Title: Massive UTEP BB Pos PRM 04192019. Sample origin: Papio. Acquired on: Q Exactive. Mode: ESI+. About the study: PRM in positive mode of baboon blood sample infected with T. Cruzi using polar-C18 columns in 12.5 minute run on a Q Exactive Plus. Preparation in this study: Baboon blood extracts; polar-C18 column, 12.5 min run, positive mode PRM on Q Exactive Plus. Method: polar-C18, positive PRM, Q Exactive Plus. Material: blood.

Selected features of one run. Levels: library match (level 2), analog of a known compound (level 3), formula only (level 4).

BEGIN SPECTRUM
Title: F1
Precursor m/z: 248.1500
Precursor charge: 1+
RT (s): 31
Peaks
  69.070, 306
  85.029, 406 <C4H5O2+ (loss of C7H17NO3)>
  86.097, 2244 <C5H12N+ (loss of C6H10O5)>
  98.097, 1649 <C6H12N+ (loss of C5H10O5)>
  128.107, 357
  176.066, 1056
  230.138, 10000 <C11H20NO4+ (loss of H2O)>
  248.149, 883 <precursor>
END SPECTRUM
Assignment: Likely formula C11H21NO5 ([M+H]+, ion C11H22NO5+).
Possible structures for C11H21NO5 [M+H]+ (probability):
- OCC1OC(O)(CN2CCCCC2)C(O)C1O (12%)
- 2-(hydroxymethyl)-6-piperidin-1-yloxane-3,4,5-triol, OCC1OC(N2CCCCC2)C(O)C(O)C1O (5%)
- not listed (83%)

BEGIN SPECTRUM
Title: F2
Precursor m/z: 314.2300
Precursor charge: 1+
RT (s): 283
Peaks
  60.081, 634 <C3H10N+>
  69.070, 638 <C5H9+>
  85.029, 10000 <C4H5O2+>
  91.055, 566 <C7H7+>
  255.158, 759 <C14H23O4+ (loss of C3H9N)>
  273.063, 617
  273.100, 301
  291.073, 784
  314.232, 4417 <precursor>
END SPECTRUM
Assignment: The ion is C17H32NO4+. Class: Fatty Acyls.

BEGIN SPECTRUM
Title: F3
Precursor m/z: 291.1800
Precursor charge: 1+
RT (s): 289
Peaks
  55.055, 586 <C4H7+>
  57.034, 695 <C3H5O+>
  57.071, 10000 <C4H9+>
  62.888, 627
  67.055, 1068 <C5H7+>
  69.034, 6196 <C4H5O+>
  69.070, 687 <C5H9+>
  71.050, 662 <C4H7O+>
  71.086, 1171 <C5H11+>
  73.029, 617 <C3H5O2+>
  79.055, 868 <C6H7+>
  81.034, 1423 <C5H5O+>
  81.070, 873 <C6H9+>
  83.050, 2683 <C5H7O+>
  85.029, 1024 <C4H5O2+>
  86.970, 545
  87.044, 607 <C4H7O2+>
  91.054, 1294 <C7H7+>
  93.070, 1188 <C7H9+ (loss of C7H18O6)>
  95.049, 599 <C6H7O+ (loss of C8H20O5)>
  95.086, 1032 <C7H11+ (loss of C7H16O6)>
  99.044, 585 <C5H7O2+ (loss of C9H20O4)>
  109.065, 1399 <C7H9O+ (loss of C7H18O5)>
  109.101, 912 <C8H13+ (loss of C6H14O6)>
  111.044, 1476 <C6H7O2+ (loss of C8H20O4)>
  121.065, 741 <C8H9O+ (loss of C6H18O5)>
  127.112, 3713 <C8H15O+ (loss of C6H12O5)>
  129.054, 4104 <C6H9O3+ (loss of C8H18O3)>
  131.085, 1339 <C10H11+ (loss of C4H16O6)>
  133.065, 880 <C9H9O+ (loss of C5H18O5)>
  141.071, 541 <C11H9+ (loss of C3H18O6)>
  143.085, 640 <C11H11+ (loss of C3H16O6)>
  256.893, 691
  273.170, 3535 <C14H25O5+ (loss of H2O)>
END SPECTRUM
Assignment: Likely formula C14H26O6 ([M+H]+, ion C14H27O6+).

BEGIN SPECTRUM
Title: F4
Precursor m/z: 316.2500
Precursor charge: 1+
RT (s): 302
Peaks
  60.081, 1006 <C3H10N+>
  67.055, 322
  69.071, 332
  81.070, 417 <C6H9+>
  85.029, 10000 <C4H5O2+>
  93.070, 304
  95.086, 475 <C7H11+>
  98.976, 1047
  120.081, 334
  257.174, 428 <C14H25O4+ (loss of C3H9N)>
  276.131, 1431
  285.134, 430
  316.247, 4658 <precursor>
END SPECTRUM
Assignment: The ion is C17H34NO4+. Class: Fatty Acyls.

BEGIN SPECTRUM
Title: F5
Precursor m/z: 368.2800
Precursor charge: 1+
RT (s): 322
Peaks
  55.055, 3636 <C4H7+>
  56.050, 1594 <C3H6N+>
  57.034, 2185 <C3H5O+>
  58.066, 2714 <C3H8N+>
  60.045, 3503 <C2H6NO+>
  67.055, 5838 <C5H7+>
  69.070, 4081 <C5H9+>
  69.902, 1753
  70.066, 1416 <C4H8N+>
  71.050, 2873 <C4H7O+>
  79.055, 6017 <C6H7+>
  81.034, 3679 <C5H5O+>
  81.070, 10000 <C6H9+>
  83.086, 1671 <C6H11+>
  91.055, 2895 <C7H7+>
  93.070, 4749 <C7H9+>
  95.049, 4711 <C6H7O+>
  95.086, 3540 <C7H11+>
  97.065, 1899 <C6H9O+>
  97.102, 2027 <C7H13+>
  98.097, 2397 <C6H12N+>
  99.081, 1415 <C6H11O+>
  105.070, 3647 <C8H9+>
  107.086, 4098 <C8H11+>
  108.081, 2538 <C7H10N+>
  109.065, 6775 <C7H9O+>
  119.086, 2217 <C9H11+>
  121.101, 2480 <C9H13+>
  123.080, 5931 <C8H11O+>
  124.112, 3723 <C8H14N+>
  125.096, 1605 <C8H13O+>
  126.091, 1448 <C7H12NO+>
  221.153, 2120 <C14H21O2+ (loss of C7H17NO2)>
  290.212, 2295 <C18H28NO2+ (loss of C3H10O2)>
  291.195, 4286 <C18H27O3+ (loss of C3H11NO)>
  308.223, 1754 <C18H30NO3+ (loss of C3H8O)>
END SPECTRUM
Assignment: The ion is C21H38NO4+.

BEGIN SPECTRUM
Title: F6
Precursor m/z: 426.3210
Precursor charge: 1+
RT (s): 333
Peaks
  55.055, 313 <C4H7+>
  59.050, 573
  79.055, 322 <C6H7+>
  81.070, 604 <C6H9+>
  89.060, 431
  91.055, 331 <C7H7+>
  93.070, 394 <C7H9+>
  95.086, 608 <C7H11+>
  101.060, 347 <C5H9O2+ (piece *C(C)CCC(=O)O)>
  105.070, 836 <C8H9+>
  107.086, 776 <C8H11+>
  109.102, 434 <C8H13+>
  119.085, 680 <C9H11+>
  121.101, 375 <C9H13+>
  131.085, 446 <C10H11+>
  133.101, 649 <C10H13+>
  145.101, 1000 <C11H13+>
  147.116, 519 <C11H15+>
  157.101, 510 <C12H13+>
  159.117, 862 <C12H15+>
  171.116, 321 <C13H15+>
  173.133, 354 <C13H17+>
  185.132, 542 <C14H17+>
  199.148, 482 <C15H19+>
  209.133, 382 <C16H17+>
  213.163, 928 <C16H21+>
  227.143, 363 <C16H19O+ (loss of C8H25NO4)>
  227.178, 519 <C17H23+ (loss of C7H21NO5)>
  239.180, 369
  245.154, 436
  254.203, 322
  319.242, 371
  337.252, 523 <C24H33O+ (loss of H11NO4)>
  355.263, 10000 <C24H35O2+ (loss of H9NO3)>
  373.273, 4751 <C24H37O3+ (loss of 2 H2O + NH3)>
  426.320, 342 <precursor>
END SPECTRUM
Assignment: Neutral formula C24H40O5 ([M+NH4]+); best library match cholic acid, SMILES CC(CCC(=O)O)C1CCC2C3C(O)CC4CC(O)CCC4(C)C3CC(O)C12C.

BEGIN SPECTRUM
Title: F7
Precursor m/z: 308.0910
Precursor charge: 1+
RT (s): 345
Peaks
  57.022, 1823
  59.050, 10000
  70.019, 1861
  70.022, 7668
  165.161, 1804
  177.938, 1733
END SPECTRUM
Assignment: Unknown.

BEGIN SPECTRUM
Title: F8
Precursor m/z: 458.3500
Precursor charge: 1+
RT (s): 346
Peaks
  60.081, 1404 <C3H10N+>
  69.070, 358
  81.070, 476 <C6H9+>
  85.029, 10000 <C4H5O2+>
  86.097, 495 <C5H12N+>
  95.086, 432 <C7H11+>
  144.102, 365
  184.073, 892
  315.253, 733 <C18H35O4+ (loss of C7H13NO2)>
  458.347, 8022 <precursor>
END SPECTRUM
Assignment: Level 3: CAR 18:1;O2 | C25H47NO6 | [M+H]+. Only the carbons, unsaturation and extra oxygens of the chain are known.

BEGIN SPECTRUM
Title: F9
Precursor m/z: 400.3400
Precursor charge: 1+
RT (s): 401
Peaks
  57.071, 1553 <C4H9+>
  60.081, 1832 <C3H10N+>
  67.055, 356
  69.071, 378
  71.074, 326
  71.086, 361
  81.070, 309
  85.029, 8970 <C4H5O2+>
  86.097, 4607 <C5H12N+>
  95.086, 908 <C7H11+>
  125.000, 1943
  137.046, 974
  184.073, 10000
  185.076, 405
  283.263, 2216 <C18H35O2+ (loss of C5H11NO2)>
  341.269, 420 <C20H37O4+ (loss of C3H9N)>
  400.341, 6909 <precursor>
END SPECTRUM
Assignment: [M+H]+ of CAR 16:0, C23H45NO4 (rule-based lipid annotation). Branching and the place of the chain on the backbone are not determined.

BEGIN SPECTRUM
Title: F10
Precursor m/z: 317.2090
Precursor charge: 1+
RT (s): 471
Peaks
  55.055, 1807 <C4H7+>
  67.055, 3281 <C5H7+>
  69.071, 1647 <C5H9+>
  79.055, 1974 <C6H7+>
  81.070, 3634 <C6H9+>
  83.086, 914 <C6H11+>
  91.055, 10000 <C7H7+>
  93.070, 2977 <C7H9+>
  95.086, 2185 <C7H11+>
  105.070, 5851 <C8H9+>
  107.086, 981 <C8H11+>
  117.070, 4160 <C9H9+>
  119.086, 3944 <C9H11+ (loss of C11H18O3)>
  121.101, 1046 <C9H13+ (loss of C11H16O3)>
  129.070, 1734 <C10H9+ (loss of C10H20O3)>
  131.086, 4301 <C10H11+ (loss of C10H18O3)>
  133.101, 1979 <C10H13+ (loss of C10H16O3)>
  141.070, 1935 <C11H9+ (loss of C9H20O3)>
  145.101, 2694 <C11H13+ (loss of C9H16O3)>
  147.117, 1270 <C11H15+ (loss of C9H14O3)>
  155.085, 1007 <C12H11+ (loss of C8H18O3)>
  157.101, 1304 <C12H13+ (loss of C8H16O3)>
  159.117, 2118 <C12H15+ (loss of C8H14O3)>
  161.132, 1105 <C12H17+ (loss of C8H12O3)>
  169.101, 1368 <C13H13+ (loss of C7H16O3)>
  173.132, 1355 <C13H17+ (loss of C7H12O3)>
  175.148, 1333 <C13H19+ (loss of C7H10O3)>
  183.117, 2601 <C14H15+ (loss of C6H14O3)>
  187.148, 940 <C14H19+ (loss of C6H10O3)>
  189.163, 965 <C14H21+ (loss of C6H8O3)>
  197.132, 1285 <C15H17+ (loss of C5H12O3)>
  201.127, 1165 <C14H17O+ (loss of C6H12O2)>
  201.163, 1455 <C15H21+ (loss of C5H8O3)>
  243.211, 1274 <C18H27+ (loss of C2H2O3)>
  267.210, 3180
  285.221, 3955
END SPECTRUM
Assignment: Tentative composition C20H29O3+.
Possible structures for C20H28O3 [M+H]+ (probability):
- CC(C)c1ccc2c(c1)C(O)CC1C(C)(C(=O)O)CCCC21C (15%)
- not listed (85%)
